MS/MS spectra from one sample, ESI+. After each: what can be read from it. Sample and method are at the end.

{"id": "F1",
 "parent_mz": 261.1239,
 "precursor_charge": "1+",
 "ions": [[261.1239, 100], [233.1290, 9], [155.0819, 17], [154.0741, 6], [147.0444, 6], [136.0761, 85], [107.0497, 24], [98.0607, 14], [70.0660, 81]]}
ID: cyclo(tyrosyl-prolyl), C14H16N2O3, [M+H]+, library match (level 2). SMILES O=C1C(Cc2ccc(O)cc2)N=C(O)C2CCCN12. Belongs to Organic acids and derivatives / Carboxylic acids and derivatives. Observed at 0.8 min.
Assigned peaks: 70.0660 C4H8N+ pyrrolinium (proline/pyrrolidine immonium); 98.0607 C5H8NO+; 107.0497 C7H7O+ hydroxybenzyl; 136.0761 C8H10NO+ tyrosine immonium; 147.0444 C9H7O2+; 155.0819 C7H11N2O2+; 233.1290 C13H17N2O2+ (CO lost); 261.1239 precursor

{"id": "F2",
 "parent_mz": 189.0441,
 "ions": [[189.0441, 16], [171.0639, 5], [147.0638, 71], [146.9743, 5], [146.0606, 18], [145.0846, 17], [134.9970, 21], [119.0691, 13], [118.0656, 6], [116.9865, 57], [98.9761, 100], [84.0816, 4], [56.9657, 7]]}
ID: Not annotated. Observed at 0.9 min.

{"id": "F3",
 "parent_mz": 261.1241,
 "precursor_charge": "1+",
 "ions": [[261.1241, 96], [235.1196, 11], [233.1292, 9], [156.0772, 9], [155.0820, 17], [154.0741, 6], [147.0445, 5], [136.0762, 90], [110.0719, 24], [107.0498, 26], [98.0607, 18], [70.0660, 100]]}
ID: cyclo(tyrosyl-prolyl), C14H16N2O3, [M+H]+, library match (level 2). SMILES O=C1C(Cc2ccc(O)cc2)N=C(O)C2CCCN12. Compound class: Organic acids and derivatives / Carboxylic acids and derivatives. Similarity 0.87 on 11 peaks. Observed at 1.1 min.
Assigned peaks: 70.0660 C4H8N+ pyrrolinium (proline/pyrrolidine immonium); 98.0607 C5H8NO+; 107.0498 C7H7O+ hydroxybenzyl; 136.0762 C8H10NO+ tyrosine immonium; 147.0445 C9H7O2+; 155.0820 C7H11N2O2+; 233.1292 C13H17N2O2+ (CO lost); 261.1241 precursor

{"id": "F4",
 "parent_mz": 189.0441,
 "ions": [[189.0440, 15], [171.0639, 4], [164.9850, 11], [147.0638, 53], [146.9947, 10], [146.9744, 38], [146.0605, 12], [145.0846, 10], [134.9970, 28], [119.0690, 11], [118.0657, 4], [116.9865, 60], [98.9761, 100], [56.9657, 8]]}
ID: Not annotated. Observed at 1.2 min.

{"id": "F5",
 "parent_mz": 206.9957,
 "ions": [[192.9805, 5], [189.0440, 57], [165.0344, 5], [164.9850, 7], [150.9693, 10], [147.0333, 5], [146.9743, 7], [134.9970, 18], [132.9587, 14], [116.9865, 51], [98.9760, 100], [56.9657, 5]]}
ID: No annotation. Observed at 1.2 min.

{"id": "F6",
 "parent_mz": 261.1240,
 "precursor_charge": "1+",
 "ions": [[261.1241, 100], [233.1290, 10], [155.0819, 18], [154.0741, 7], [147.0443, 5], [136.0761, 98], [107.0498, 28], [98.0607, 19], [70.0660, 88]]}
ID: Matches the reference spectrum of cyclo(tyrosyl-prolyl). Formula C14H16N2O3, ion [M+H]+, structure O=C1C(Cc2ccc(O)cc2)N=C(O)C2CCCN12. Belongs to Organic acids and derivatives / Carboxylic acids and derivatives. Observed at 1.5 min.
Assigned peaks: 70.0660 C4H8N+ pyrrolinium (proline/pyrrolidine immonium); 98.0607 C5H8NO+; 107.0498 C7H7O+ hydroxybenzyl; 136.0761 C8H10NO+ tyrosine immonium; 147.0443 C9H7O2+; 155.0819 C7H11N2O2+; 233.1290 C13H17N2O2+ (CO lost); 261.1241 precursor

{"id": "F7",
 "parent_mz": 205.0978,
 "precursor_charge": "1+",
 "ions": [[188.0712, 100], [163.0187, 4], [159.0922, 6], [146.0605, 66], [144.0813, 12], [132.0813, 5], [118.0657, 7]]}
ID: [M+H]+, C11H12N2O2, NC(Cc1c[nH]c2ccccc12)C(=O)O, Tryptophan [level 2] Alternative with the same formula: O=C(O)CNCc1c[nH]c2ccccc12. Class: Indoles and derivatives. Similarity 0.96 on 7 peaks. Observed at 1.5 min.
Assigned peaks: 118.0657 C8H8N+ (C3H5NO2 lost); 132.0813 C9H10N+ (C2H3NO2 lost); 144.0813 C10H10N+ (CH3NO2 lost); 146.0605 C9H8NO+ (C2H5NO lost); 159.0922 C10H11N2+ (CH2O2 lost); 188.0712 C11H10NO2+ (NH3 lost)

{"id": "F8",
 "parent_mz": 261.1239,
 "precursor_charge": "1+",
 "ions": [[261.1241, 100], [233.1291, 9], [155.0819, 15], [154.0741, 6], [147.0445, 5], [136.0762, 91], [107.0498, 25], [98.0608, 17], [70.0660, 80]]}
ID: cyclo(tyrosyl-prolyl), C14H16N2O3, [M+H]+, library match (level 2). SMILES O=C1C(Cc2ccc(O)cc2)N=C(O)C2CCCN12. Class: Carboxylic acids and derivatives. Observed at 1.8 min.
Assigned peaks: 70.0660 C4H8N+ pyrrolinium (proline/pyrrolidine immonium); 98.0608 C5H8NO+; 107.0498 C7H7O+ hydroxybenzyl; 136.0762 C8H10NO+ tyrosine immonium; 147.0445 C9H7O2+; 155.0819 C7H11N2O2+; 233.1291 C13H17N2O2+ (CO lost); 261.1241 precursor

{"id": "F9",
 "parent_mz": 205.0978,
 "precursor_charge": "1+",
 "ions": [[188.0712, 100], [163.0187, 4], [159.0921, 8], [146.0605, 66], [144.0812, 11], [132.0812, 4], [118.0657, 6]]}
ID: [M+H]+, C11H12N2O2, NC(Cc1c[nH]c2ccccc12)C(=O)O, Tryptophan [level 2] The spectrum does not separate it from O=C(O)CNCc1c[nH]c2ccccc12. Belongs to Indoles and derivatives. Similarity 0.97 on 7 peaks. Observed at 1.8 min.
Assigned peaks: 118.0657 C8H8N+ (C3H5NO2 lost); 132.0812 C9H10N+ (C2H3NO2 lost); 144.0812 C10H10N+ (CH3NO2 lost); 146.0605 C9H8NO+ (C2H5NO lost); 159.0921 C10H11N2+ (CH2O2 lost); 188.0712 C11H10NO2+ (NH3 lost)

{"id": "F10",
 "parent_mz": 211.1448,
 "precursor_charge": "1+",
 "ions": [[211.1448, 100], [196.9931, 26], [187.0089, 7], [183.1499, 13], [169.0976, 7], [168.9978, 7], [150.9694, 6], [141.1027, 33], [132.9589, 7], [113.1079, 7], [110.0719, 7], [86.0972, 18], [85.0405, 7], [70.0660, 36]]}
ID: C11H19N2O2+; most likely C11H18N2O2 as [M+H]+. No structure assigned. Observed at 1.9 min.
Assigned peaks: 70.0660 C4H8N+; 85.0405 C3H5N2O+; 86.0972 C5H12N+; 113.1079 C6H13N2+ (C5H6O2 lost); 141.1027 C7H13N2O+ (C4H6O lost); 169.0976 C8H13N2O2+ (C3H6 lost); 183.1499 C10H19N2O+ (CO lost); 211.1448 precursor
Structure candidates for C11H18N2O2 [M+H]+, most likely first: Cyclo(proline-leucine), CC(C)CC1NC(=O)C2CCCN2C1=O (0.26); other (0.74)

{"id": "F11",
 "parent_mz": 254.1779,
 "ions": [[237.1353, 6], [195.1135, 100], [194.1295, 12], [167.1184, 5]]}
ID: Not annotated. Observed at 1.9 min.

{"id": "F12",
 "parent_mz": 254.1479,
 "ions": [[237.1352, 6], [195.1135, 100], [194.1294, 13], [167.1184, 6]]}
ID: No confident match or formula. Observed at 1.9 min.

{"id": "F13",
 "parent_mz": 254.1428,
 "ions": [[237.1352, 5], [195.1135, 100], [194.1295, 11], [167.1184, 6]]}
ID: Unassigned. Observed at 2.0 min.

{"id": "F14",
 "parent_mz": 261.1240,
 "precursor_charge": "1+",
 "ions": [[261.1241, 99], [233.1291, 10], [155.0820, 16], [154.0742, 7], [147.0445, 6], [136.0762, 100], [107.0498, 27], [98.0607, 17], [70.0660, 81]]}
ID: cyclo(tyrosyl-prolyl), C14H16N2O3, [M+H]+, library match (level 2). SMILES O=C1C(Cc2ccc(O)cc2)N=C(O)C2CCCN12. (Organic acids and derivatives > Carboxylic acids and derivatives). Observed at 2.1 min.
Assigned peaks: 70.0660 C4H8N+ pyrrolinium (proline/pyrrolidine immonium); 98.0607 C5H8NO+; 107.0498 C7H7O+ hydroxybenzyl; 136.0762 C8H10NO+ tyrosine immonium; 147.0445 C9H7O2+; 155.0820 C7H11N2O2+; 233.1291 C13H17N2O2+ (CO lost); 261.1241 precursor

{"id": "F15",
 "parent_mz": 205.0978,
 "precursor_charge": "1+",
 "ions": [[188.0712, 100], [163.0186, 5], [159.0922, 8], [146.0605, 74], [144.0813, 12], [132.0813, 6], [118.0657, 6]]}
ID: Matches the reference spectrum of Tryptophan. Formula C11H12N2O2, ion [M+H]+, structure NC(Cc1c[nH]c2ccccc12)C(=O)O. The isomer O=C(O)CNCc1c[nH]c2ccccc12 fits about as well. Class: Indoles and derivatives. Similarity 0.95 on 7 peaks. Observed at 2.2 min.
Assigned peaks: 118.0657 C8H8N+ (C3H5NO2 lost); 132.0813 C9H10N+ (C2H3NO2 lost); 144.0813 C10H10N+ (CH3NO2 lost); 146.0605 C9H8NO+ (C2H5NO lost); 159.0922 C10H11N2+ (CH2O2 lost); 188.0712 C11H10NO2+ (NH3 lost)

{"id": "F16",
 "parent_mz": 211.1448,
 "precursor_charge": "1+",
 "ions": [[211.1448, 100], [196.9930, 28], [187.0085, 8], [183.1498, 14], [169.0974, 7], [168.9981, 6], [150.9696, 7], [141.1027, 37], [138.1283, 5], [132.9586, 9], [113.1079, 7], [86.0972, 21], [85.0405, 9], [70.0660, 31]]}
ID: C11H19N2O2+; most likely C11H18N2O2 as [M+H]+. No structure assigned. Observed at 2.2 min.
Assigned peaks: 70.0660 C4H8N+; 85.0405 C3H5N2O+; 86.0972 C5H12N+; 113.1079 C6H13N2+ (C5H6O2 lost); 138.1283 C9H16N+ (C2H3NO2 lost); 141.1027 C7H13N2O+ (C4H6O lost); 169.0974 C8H13N2O2+ (C3H6 lost); 183.1498 C10H19N2O+ (CO lost); 211.1448 precursor
Structure candidates for C11H18N2O2 [M+H]+, most likely first: Cyclo(proline-leucine), CC(C)CC1NC(=O)C2CCCN2C1=O (0.26); other (0.74)

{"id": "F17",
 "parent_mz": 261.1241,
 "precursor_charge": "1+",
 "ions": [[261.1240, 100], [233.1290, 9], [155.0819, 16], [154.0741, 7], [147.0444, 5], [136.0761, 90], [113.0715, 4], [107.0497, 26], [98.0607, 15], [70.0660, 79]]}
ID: Neutral formula C14H16N2O3 ([M+H]+); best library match cyclo(tyrosyl-prolyl), SMILES O=C1C(Cc2ccc(O)cc2)N=C(O)C2CCCN12. Class: Organic acids and derivatives > Carboxylic acids and derivatives. Observed at 2.5 min.
Assigned peaks: 70.0660 C4H8N+ pyrrolinium (proline/pyrrolidine immonium); 98.0607 C5H8NO+; 107.0497 C7H7O+ hydroxybenzyl; 113.0715 C5H9N2O+; 136.0761 C8H10NO+ tyrosine immonium; 147.0444 C9H7O2+; 155.0819 C7H11N2O2+; 233.1290 C13H17N2O2+ (CO lost); 261.1240 precursor

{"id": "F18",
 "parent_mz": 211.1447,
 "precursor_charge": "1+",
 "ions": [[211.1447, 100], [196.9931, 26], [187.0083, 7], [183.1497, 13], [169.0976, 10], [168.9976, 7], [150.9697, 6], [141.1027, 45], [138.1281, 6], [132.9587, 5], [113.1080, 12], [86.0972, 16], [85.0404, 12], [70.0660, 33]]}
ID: C11H19N2O2+; most likely C11H18N2O2 as [M+H]+. No structure assigned. Observed at 2.6 min.
Assigned peaks: 70.0660 C4H8N+; 85.0404 C3H5N2O+; 86.0972 C5H12N+; 113.1080 C6H13N2+ (C5H6O2 lost); 138.1281 C9H16N+ (C2H3NO2 lost); 141.1027 C7H13N2O+ (C4H6O lost); 169.0976 C8H13N2O2+ (C3H6 lost); 183.1497 C10H19N2O+ (CO lost); 211.1447 precursor
Structure candidates for C11H18N2O2 [M+H]+, most likely first: Cyclo(proline-leucine), CC(C)CC1NC(=O)C2CCCN2C1=O (0.26); other (0.74)

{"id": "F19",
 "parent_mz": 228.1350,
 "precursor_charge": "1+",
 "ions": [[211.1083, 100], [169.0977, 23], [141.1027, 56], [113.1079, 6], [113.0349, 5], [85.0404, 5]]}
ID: C10H18N3O3+; most likely C10H17N3O3 as [M+H]+. No structure assigned. Class: Carboxylic acids and derivatives. Observed at 2.6 min.
Assigned peaks: 85.0404 C3H5N2O+; 113.0349 C4H5N2O2+; 113.1079 C6H13N2+; 141.1027 C7H13N2O+ (C3H5NO2 lost); 169.0977 C8H13N2O2+ (C2H5NO lost); 211.1083 C10H15N2O3+ (NH3 lost)
Structure candidates for C10H17N3O3 [M+H]+, most likely first: Cordycedipeptide A, CCC(C)C1NC(=O)C(CC(N)=O)NC1=O (0.39); CC(C)CC1NC(=O)C(CC(N)=O)NC1=O (0.20); other (0.41)

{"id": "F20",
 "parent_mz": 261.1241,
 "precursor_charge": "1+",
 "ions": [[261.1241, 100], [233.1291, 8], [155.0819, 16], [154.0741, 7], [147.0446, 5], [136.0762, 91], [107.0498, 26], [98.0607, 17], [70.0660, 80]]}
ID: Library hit: cyclo(tyrosyl-prolyl); C14H16N2O3; [M+H]+; O=C1C(Cc2ccc(O)cc2)N=C(O)C2CCCN12. Belongs to Organic acids and derivatives > Carboxylic acids and derivatives. Observed at 2.8 min.
Assigned peaks: 70.0660 C4H8N+ pyrrolinium (proline/pyrrolidine immonium); 98.0607 C5H8NO+; 107.0498 C7H7O+ hydroxybenzyl; 136.0762 C8H10NO+ tyrosine immonium; 147.0446 C9H7O2+; 155.0819 C7H11N2O2+; 233.1291 C13H17N2O2+ (CO lost); 261.1241 precursor

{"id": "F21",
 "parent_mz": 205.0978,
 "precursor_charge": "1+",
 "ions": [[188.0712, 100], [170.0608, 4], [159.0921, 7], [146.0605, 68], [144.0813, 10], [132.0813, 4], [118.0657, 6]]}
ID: Neutral formula C11H12N2O2 ([M+H]+); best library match Tryptophan, SMILES NC(Cc1c[nH]c2ccccc12)C(=O)O. Alternative with the same formula: O=C(O)CNCc1c[nH]c2ccccc12. Class: Organoheterocyclic compounds / Indoles and derivatives. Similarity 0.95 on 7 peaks. Observed at 2.8 min.
Assigned peaks: 118.0657 C8H8N+ (C3H5NO2 lost); 132.0813 C9H10N+ (C2H3NO2 lost); 144.0813 C10H10N+ (CH3NO2 lost); 146.0605 C9H8NO+ (C2H5NO lost); 159.0921 C10H11N2+ (CH2O2 lost); 170.0608 C11H8NO+ (H2O + NH3 lost); 188.0712 C11H10NO2+ (NH3 lost)

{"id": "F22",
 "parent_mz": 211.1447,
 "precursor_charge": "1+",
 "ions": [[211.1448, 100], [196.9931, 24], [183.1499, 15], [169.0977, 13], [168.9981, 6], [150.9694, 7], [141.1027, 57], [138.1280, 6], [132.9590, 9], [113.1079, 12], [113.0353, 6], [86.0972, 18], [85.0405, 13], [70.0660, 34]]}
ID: C11H19N2O2+; most likely C11H18N2O2 as [M+H]+. No structure assigned. Observed at 2.9 min.
Assigned peaks: 70.0660 C4H8N+; 85.0405 C3H5N2O+; 86.0972 C5H12N+; 113.0353 C4H5N2O2+ (C7H14 lost); 113.1079 C6H13N2+ (C5H6O2 lost); 138.1280 C9H16N+ (C2H3NO2 lost); 141.1027 C7H13N2O+ (C4H6O lost); 169.0977 C8H13N2O2+ (C3H6 lost); 183.1499 C10H19N2O+ (CO lost); 211.1448 precursor
Structure candidates for C11H18N2O2 [M+H]+, most likely first: Cyclo(proline-leucine), CC(C)CC1NC(=O)C2CCCN2C1=O (0.26); other (0.74)

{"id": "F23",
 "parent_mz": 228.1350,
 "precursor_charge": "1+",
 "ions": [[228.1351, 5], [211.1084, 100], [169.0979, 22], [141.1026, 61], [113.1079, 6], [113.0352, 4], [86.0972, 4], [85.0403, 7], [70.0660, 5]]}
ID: C10H18N3O3+; most likely C10H17N3O3 as [M+H]+. No structure assigned. Class: Carboxylic acids and derivatives. Observed at 3.0 min.
Assigned peaks: 70.0660 C4H8N+; 85.0403 C3H5N2O+; 86.0972 C5H12N+; 113.0352 C4H5N2O2+; 113.1079 C6H13N2+; 141.1026 C7H13N2O+ (C3H5NO2 lost); 169.0979 C8H13N2O2+ (C2H5NO lost); 211.1084 C10H15N2O3+ (NH3 lost); 228.1351 precursor
Structure candidates for C10H17N3O3 [M+H]+, most likely first: Cordycedipeptide A, CCC(C)C1NC(=O)C(CC(N)=O)NC1=O (0.39); CC(C)CC1NC(=O)C(CC(N)=O)NC1=O (0.20); other (0.41)

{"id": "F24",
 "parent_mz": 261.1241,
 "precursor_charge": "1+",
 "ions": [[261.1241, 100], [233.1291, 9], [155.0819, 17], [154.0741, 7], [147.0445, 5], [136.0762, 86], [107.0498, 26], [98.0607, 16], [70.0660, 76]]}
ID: cyclo(tyrosyl-prolyl), C14H16N2O3, [M+H]+, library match (level 2). SMILES O=C1C(Cc2ccc(O)cc2)N=C(O)C2CCCN12. Belongs to Organic acids and derivatives > Carboxylic acids and derivatives. Observed at 3.1 min.
Assigned peaks: 70.0660 C4H8N+ pyrrolinium (proline/pyrrolidine immonium); 98.0607 C5H8NO+; 107.0498 C7H7O+ hydroxybenzyl; 136.0762 C8H10NO+ tyrosine immonium; 147.0445 C9H7O2+; 155.0819 C7H11N2O2+; 233.1291 C13H17N2O2+ (CO lost); 261.1241 precursor

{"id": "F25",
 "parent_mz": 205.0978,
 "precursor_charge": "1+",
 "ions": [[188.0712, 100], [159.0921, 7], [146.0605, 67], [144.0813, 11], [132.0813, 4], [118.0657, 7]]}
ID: [M+H]+, C11H12N2O2, NC(Cc1c[nH]c2ccccc12)C(=O)O, Tryptophan [level 2] Could also be O=C(O)CNCc1c[nH]c2ccccc12. (Organoheterocyclic compounds / Indoles and derivatives). Observed at 3.2 min.
Assigned peaks: 118.0657 C8H8N+ (C3H5NO2 lost); 132.0813 C9H10N+ (C2H3NO2 lost); 144.0813 C10H10N+ (CH3NO2 lost); 146.0605 C9H8NO+ (C2H5NO lost); 159.0921 C10H11N2+ (CH2O2 lost); 188.0712 C11H10NO2+ (NH3 lost)

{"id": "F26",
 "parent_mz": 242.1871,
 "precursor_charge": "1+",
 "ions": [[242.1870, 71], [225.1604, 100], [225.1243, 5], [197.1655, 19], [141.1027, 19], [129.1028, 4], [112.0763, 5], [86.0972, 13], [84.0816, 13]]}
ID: C12H24N3O2+; most likely C12H23N3O2 as [M+H]+. No structure assigned. Observed at 3.2 min.
Assigned peaks: 84.0816 C5H10N+; 86.0972 C5H12N+; 112.0763 C6H10NO+; 129.1028 C6H13N2O+; 141.1027 C7H13N2O+; 197.1655 C11H21N2O+ (CH3NO lost); 225.1604 C12H21N2O2+ (NH3 lost); 242.1870 precursor
Structure candidates for C12H23N3O2 [M+H]+, most likely first: 3-(4-aminobutyl)-6-(2-methylpropyl)piperazine-2,5-dione, CC(C)CC1NC(=O)C(CCCCN)NC1=O (0.34); 3-(4-aminobutyl)-6-[(2S)-butan-2-yl]piperazine-2,5-dione, CCC(C)C1NC(=O)C(CCCCN)NC1=O (in silico) (0.10); other (0.56)

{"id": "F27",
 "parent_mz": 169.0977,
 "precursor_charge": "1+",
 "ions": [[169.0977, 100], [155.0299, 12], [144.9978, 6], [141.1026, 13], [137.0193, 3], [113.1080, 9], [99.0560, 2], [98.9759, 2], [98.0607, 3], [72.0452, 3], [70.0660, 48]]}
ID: Composition C8H13N2O2+; not identified further. Possibly formed in the source. Observed at 3.3 min.
Assigned peaks: 70.0660 C4H8N+ (C4H5NO2 lost); 72.0452 C3H6NO+ (C5H7NO lost); 98.0607 C5H8NO+ (C3H5NO lost); 99.0560 C4H7N2O+ (C4H6O lost); 113.1080 C6H13N2+ (C2O2 lost); 141.1026 C7H13N2O+ (CO lost); 169.0977 precursor

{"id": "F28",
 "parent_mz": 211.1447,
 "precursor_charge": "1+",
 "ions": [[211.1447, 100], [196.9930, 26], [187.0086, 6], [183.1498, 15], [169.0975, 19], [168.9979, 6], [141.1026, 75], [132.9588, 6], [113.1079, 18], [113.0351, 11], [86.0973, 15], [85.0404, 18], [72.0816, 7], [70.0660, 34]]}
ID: C11H19N2O2+; most likely C11H18N2O2 as [M+H]+. No structure assigned. Class: Carboxylic acids and derivatives. Observed at 3.3 min.
Assigned peaks: 70.0660 C4H8N+; 72.0816 C4H10N+; 85.0404 C3H5N2O+; 86.0973 C5H12N+; 113.0351 C4H5N2O2+ (C7H14 lost); 113.1079 C6H13N2+ (C5H6O2 lost); 141.1026 C7H13N2O+ (C4H6O lost); 169.0975 C8H13N2O2+ (C3H6 lost); 183.1498 C10H19N2O+ (CO lost); 211.1447 precursor
Structure candidates for C11H18N2O2 [M+H]+, most likely first: Cyclo(proline-leucine), CC(C)CC1NC(=O)C2CCCN2C1=O (0.22); other (0.78)

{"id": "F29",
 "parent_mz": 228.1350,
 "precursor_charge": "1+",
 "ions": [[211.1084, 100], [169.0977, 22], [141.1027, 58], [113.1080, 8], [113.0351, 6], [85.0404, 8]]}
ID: C10H18N3O3+; most likely C10H17N3O3 as [M+H]+. No structure assigned. Class: Carboxylic acids and derivatives. Observed at 3.3 min.
Assigned peaks: 85.0404 C3H5N2O+; 113.0351 C4H5N2O2+; 113.1080 C6H13N2+; 141.1027 C7H13N2O+ (C3H5NO2 lost); 169.0977 C8H13N2O2+ (C2H5NO lost); 211.1084 C10H15N2O3+ (NH3 lost)
Structure candidates for C10H17N3O3 [M+H]+, most likely first: Cordycedipeptide A, CCC(C)C1NC(=O)C(CC(N)=O)NC1=O (0.39); CC(C)CC1NC(=O)C(CC(N)=O)NC1=O (0.20); other (0.41)

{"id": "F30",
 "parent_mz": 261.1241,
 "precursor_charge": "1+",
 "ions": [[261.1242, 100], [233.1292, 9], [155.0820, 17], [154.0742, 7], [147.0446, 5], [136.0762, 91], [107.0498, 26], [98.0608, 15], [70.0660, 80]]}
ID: Neutral formula C14H16N2O3 ([M+H]+); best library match cyclo(tyrosyl-prolyl), SMILES O=C1C(Cc2ccc(O)cc2)N=C(O)C2CCCN12. Belongs to Organic acids and derivatives / Carboxylic acids and derivatives. Observed at 3.5 min.
Assigned peaks: 70.0660 C4H8N+ pyrrolinium (proline/pyrrolidine immonium); 98.0608 C5H8NO+; 107.0498 C7H7O+ hydroxybenzyl; 136.0762 C8H10NO+ tyrosine immonium; 147.0446 C9H7O2+; 155.0820 C7H11N2O2+; 233.1292 C13H17N2O2+ (CO lost); 261.1242 precursor

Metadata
Source: Rahnella aquatilis
MS platform: Q Exactive
Study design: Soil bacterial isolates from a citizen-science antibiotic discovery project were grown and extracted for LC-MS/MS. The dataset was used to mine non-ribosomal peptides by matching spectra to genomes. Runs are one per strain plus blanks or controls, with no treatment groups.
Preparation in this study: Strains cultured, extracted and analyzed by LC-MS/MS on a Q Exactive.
Strain: DSM 4594
Title: Tiny Earth JGI strains Batch 1
MassIVE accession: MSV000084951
